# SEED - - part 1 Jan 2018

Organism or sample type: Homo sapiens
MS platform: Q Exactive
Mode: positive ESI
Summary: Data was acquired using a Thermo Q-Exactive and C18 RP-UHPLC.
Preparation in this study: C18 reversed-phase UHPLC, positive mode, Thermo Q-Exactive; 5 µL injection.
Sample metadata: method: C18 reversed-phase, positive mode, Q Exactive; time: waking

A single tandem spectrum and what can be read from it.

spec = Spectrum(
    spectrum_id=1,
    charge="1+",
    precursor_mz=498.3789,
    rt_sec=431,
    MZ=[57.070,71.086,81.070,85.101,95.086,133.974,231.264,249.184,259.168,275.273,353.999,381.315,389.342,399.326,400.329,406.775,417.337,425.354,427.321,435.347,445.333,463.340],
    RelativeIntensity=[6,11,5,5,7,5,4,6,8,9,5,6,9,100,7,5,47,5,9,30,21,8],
    ion=["C4H9+","C5H11+","C6H9+","C6H13+","C7H11+","","","C16H25O2+","","C20H35+","","C27H41O+ (loss of CH11NO5)","C26H45O2+ (loss of C2H7NO4)","C27H43O2+ (loss of CH9NO4)","","","C27H45O3+ (loss of CH7NO3)","","C28H43O3+ (loss of H9NO3)","C27H47O4+ (loss of CH5NO2)","C28H45O4+ (loss of 2 H2O + NH3)","C28H47O5+ (loss of H2O + NH3)"]
)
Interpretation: The ion is C28H52NO6+. Confidence 0.90.
